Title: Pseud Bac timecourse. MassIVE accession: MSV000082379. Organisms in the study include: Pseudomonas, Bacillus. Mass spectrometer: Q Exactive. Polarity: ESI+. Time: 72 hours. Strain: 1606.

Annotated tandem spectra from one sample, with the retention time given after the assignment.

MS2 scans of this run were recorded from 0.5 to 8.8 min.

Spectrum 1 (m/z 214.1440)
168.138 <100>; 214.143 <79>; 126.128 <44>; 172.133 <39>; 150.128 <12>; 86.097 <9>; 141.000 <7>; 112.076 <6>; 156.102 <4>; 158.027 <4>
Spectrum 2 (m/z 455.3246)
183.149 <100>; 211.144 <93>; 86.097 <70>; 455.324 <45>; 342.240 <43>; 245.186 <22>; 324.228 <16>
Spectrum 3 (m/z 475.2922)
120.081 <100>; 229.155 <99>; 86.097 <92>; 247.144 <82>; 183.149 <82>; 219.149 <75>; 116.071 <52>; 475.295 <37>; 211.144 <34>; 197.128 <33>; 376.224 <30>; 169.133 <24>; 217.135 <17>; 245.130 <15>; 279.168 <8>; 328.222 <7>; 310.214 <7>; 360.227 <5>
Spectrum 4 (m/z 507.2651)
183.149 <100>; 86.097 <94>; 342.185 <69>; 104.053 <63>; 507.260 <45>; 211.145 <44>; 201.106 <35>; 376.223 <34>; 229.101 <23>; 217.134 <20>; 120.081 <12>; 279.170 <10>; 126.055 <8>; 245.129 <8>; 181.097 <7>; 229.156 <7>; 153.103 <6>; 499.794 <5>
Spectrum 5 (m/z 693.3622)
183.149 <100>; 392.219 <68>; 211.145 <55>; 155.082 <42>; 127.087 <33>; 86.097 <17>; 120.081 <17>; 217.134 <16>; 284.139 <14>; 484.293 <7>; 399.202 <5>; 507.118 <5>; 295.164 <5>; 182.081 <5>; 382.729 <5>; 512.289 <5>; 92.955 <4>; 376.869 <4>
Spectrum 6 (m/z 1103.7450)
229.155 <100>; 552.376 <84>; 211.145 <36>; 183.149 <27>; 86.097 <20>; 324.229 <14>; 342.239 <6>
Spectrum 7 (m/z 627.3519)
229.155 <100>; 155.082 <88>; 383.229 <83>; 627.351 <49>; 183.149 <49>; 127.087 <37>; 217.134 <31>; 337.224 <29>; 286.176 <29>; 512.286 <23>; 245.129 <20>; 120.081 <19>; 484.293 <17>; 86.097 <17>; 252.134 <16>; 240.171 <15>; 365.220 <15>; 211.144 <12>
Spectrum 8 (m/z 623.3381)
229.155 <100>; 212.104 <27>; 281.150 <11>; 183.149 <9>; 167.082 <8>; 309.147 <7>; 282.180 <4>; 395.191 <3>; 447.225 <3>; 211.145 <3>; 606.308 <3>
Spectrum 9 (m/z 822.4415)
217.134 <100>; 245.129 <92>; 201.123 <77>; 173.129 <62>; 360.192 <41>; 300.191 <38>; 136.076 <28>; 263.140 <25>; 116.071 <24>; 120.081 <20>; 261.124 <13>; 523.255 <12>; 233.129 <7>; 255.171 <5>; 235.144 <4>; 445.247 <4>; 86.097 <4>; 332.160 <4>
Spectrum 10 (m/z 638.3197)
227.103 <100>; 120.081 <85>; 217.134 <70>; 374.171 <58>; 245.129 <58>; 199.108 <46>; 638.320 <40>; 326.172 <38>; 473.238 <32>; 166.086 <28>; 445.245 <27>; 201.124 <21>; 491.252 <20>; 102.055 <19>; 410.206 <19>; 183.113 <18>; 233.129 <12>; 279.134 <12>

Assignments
1 (214.1440): Likely formula C11H19NO3 ([M+H]+, ion C11H20NO3+). Observed at 3.3 min.
Peak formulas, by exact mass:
- 86.097 C5H12N+
- 112.076 C6H10NO+
- 126.128 C8H16N+ (C3H4O3 lost)
- 150.128 C10H16N+ (CH2O2 + H2O lost)
- 168.138 C10H18NO+ (CH2O2 lost)
- 172.133 C9H18NO2+ (C2H2O lost)
- 214.143 precursor
Possible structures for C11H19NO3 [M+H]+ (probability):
- 4-methyl-2-[[(Z)-4-oxopent-2-en-2-yl]amino]pentanoic acid, CC(=O)C=C(C)NC(CC(C)C)C(=O)O 0.30
- CCC(C)C(NC(C)=CC(C)=O)C(=O)O (in silico) 0.03
- not listed 0.67
2 (455.3246): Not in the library, but it fragments like diprotin A (CCC(C)C(N)C(=O)N1CCCC1C(=O)NC(C(=O)O)C(C)CC) offset by +113.0841 = +C6H11NO. (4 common, 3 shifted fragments) Ion C23H43N4O5+, neutral C23H42N4O5. Probably a leucine or isoleucine residue added; the site is not known. Treat the relationship as a lead only. Observed at 2.9 min.
Peak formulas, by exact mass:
- 86.097 C5H12N+
- 183.149 C10H19N2O+
- 211.144 C11H19N2O2+
- 245.186 C12H25N2O3+
- 324.228 C17H30N3O3+
- 342.240 C17H32N3O4+
- 455.324 precursor
3 (475.2922): Likely formula C25H38N4O5 ([M+H]+, ion C25H39N4O5+). Estimated probability 0.98. Observed at 2.8 min.
Peak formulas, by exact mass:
- 86.097 C5H12N+
- 116.071 C5H10NO2+
- 120.081 C8H10N+
- 169.133 C9H17N2O+
- 183.149 C10H19N2O+
- 197.128 C10H17N2O2+
- 211.144 C11H19N2O2+
- 217.135 C13H17N2O+
- 219.149 C13H19N2O+
- 229.155 C11H21N2O3+
- 245.130 C14H17N2O2+
- 247.144 C14H19N2O2+
- 310.214 C16H28N3O3+
- 328.222 C16H30N3O4+
- 360.227 C20H30N3O3+
- 376.224 C20H30N3O4+ (C5H9NO lost)
- 475.295 precursor
4 (507.2651): Likely formula C25H38N4O5S ([M+H]+, ion C25H39N4O5S+). Estimated probability 1.00. Observed at 2.9 min.
Peak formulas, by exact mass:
- 86.097 C5H12N+
- 104.053 C4H10NS+
- 120.081 C8H10N+
- 126.055 C6H8NO2+
- 153.103 C8H13N2O+
- 181.097 C9H13N2O2+
- 183.149 C10H19N2O+
- 201.106 C9H17N2OS+
- 211.145 C11H19N2O2+
- 217.134 C13H17N2O+
- 245.129 C14H17N2O2+
- 279.170 C15H23N2O3+
- 376.223 C20H30N3O4+
- 507.260 precursor
Possible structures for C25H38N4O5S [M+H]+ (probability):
- CSCCC(N)C(=O)N1CCCC1C(=O)NC(CC(C)C)C(=O)NC(Cc1ccccc1)C(=O)O (in silico) 0.08
- CCC(C)C(NC(=O)C1CCCN1C(=O)C(N)CCSC)C(=O)NC(Cc1ccccc1)C(=O)O (in silico) 0.05
- not listed 0.87
5 (693.3622): Likely formula C36H48N6O8 ([M+H]+, ion C36H49N6O8+). Class: Polypeptides. Estimated probability 0.94. Observed at 2.9 min.
Peak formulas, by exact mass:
- 86.097 C5H12N+
- 120.081 C8H10N+
- 127.087 C6H11N2O+
- 155.082 C7H11N2O2+
- 182.081 C9H12NO3+
- 183.149 C10H19N2O+
- 211.145 C11H19N2O2+
- 217.134 C13H17N2O+
- 284.139 C16H18N3O2+
- 295.164 C15H23N2O4+
- 392.219 C20H30N3O5+
6 (1103.7450): The ion is C56H99N10O12+. Observed at 3.1 min.
Peak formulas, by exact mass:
- 86.097 C5H12N+
- 183.149 C10H19N2O+
- 211.145 C11H19N2O2+
- 229.155 C11H21N2O3+
- 324.229 C17H30N3O3+
7 (627.3519): Likely formula C32H46N6O7 ([M+H]+, ion C32H47N6O7+). Class: Polypeptides. Observed at 2.7 min.
Peak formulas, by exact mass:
- 86.097 C5H12N+
- 120.081 C8H10N+
- 127.087 C6H11N2O+
- 155.082 C7H11N2O2+
- 183.149 C10H19N2O+
- 211.144 C11H19N2O2+
- 217.134 C13H17N2O+
- 229.155 C11H21N2O3+
- 240.171 C12H22N3O2+
- 245.129 C14H17N2O2+
- 252.134 C12H18N3O3+
- 286.176 C13H24N3O4+
- 365.220 C18H29N4O4+
- 383.229 C18H31N4O5+
- 484.293 C26H38N5O4+
- 512.286 C27H38N5O5+
- 627.351 precursor
Possible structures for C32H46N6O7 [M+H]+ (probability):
- Isoleucine, L-prolyl-phenylalanyl-prolylglycyl-prolyl-, CCC(C)C(NC(=O)C1CCCN1C(=O)CNC(=O)C1CCCN1C(=O)C(Cc1ccccc1)NC(=O)C1CCCN1)C(=O)O 0.14
- CC(C)CC(NC(=O)C1CCCN1C(=O)CNC(=O)C1CCCN1C(=O)C(N)Cc1ccccc1)C(=O)N1CCCC1C(=O)O (in silico) 0.05
- CCC(C)C(NC(=O)C1CCCN1C(=O)CNC(=O)C1CCCN1C(=O)C(N)Cc1ccccc1)C(=O)N1CCCC1C(=O)O (in silico) 0.03
- not listed 0.78
8 (623.3381): Likely formula C29H46N6O9 ([M+H]+, ion C29H47N6O9+). Observed at 3.2 min.
Peak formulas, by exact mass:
- 167.082 C8H11N2O2+
- 183.149 C10H19N2O+
- 212.104 C9H14N3O3+
- 229.155 C11H21N2O3+
- 309.147 C16H17N6O+
9 (822.4415): Likely formula C42H59N7O10 ([M+H]+, ion C42H60N7O10+). Observed at 3.1 min.
Peak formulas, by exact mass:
- 116.071 C5H10NO2+
- 120.081 C8H10N+
- 136.076 C8H10NO+
- 173.129 C8H17N2O2+
- 201.123 C9H17N2O3+
- 217.134 C13H17N2O+
- 233.129 C13H17N2O2+
- 235.144 C13H19N2O2+
- 245.129 C14H17N2O2+
- 255.171 C13H23N2O3+
- 261.124 C14H17N2O3+
- 263.140 C14H19N2O3+
- 300.191 C14H26N3O4+
Possible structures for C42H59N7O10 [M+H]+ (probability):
- CC(C)CC(NC(=O)C(N)CO)C(=O)NC(C(=O)NC(Cc1ccc(O)cc1)C(=O)N1CCCC1C(=O)NC(Cc1ccccc1)C(=O)N1CCCC1C(=O)O)C(C)C (in silico) 0.08
- CCC(C)C(NC(=O)C(N)CO)C(=O)NC(C(=O)NC(Cc1ccc(O)cc1)C(=O)N1CCCC1C(=O)NC(Cc1ccccc1)C(=O)N1CCCC1C(=O)O)C(C)C (in silico) 0.03
- not listed 0.89
10 (638.3197): Likely formula C33H43N5O8 ([M+H]+, ion C33H44N5O8+). Observed at 3.0 min.
Peak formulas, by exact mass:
- 102.055 C4H8NO2+
- 120.081 C8H10N+
- 166.086 C9H12NO2+
- 183.113 C9H15N2O2+
- 199.108 C9H15N2O3+
- 201.124 C9H17N2O3+
- 217.134 C13H17N2O+
- 227.103 C10H15N2O4+
- 233.129 C13H17N2O2+
- 245.129 C14H17N2O2+
- 279.134 C14H19N2O4+
- 326.172 C15H24N3O5+
- 374.171 C19H24N3O5+
- 410.206 C23H28N3O4+
- 445.245 C23H33N4O5+
- 473.238 C24H33N4O6+
- 638.320 precursor
Possible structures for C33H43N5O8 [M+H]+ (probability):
- CC(C)C(NC(=O)C(CCC(=O)O)NC(=O)C1CCCN1C(=O)C(N)Cc1ccccc1)C(=O)NC(Cc1ccccc1)C(=O)O (in silico) 0.22
- not listed 0.78
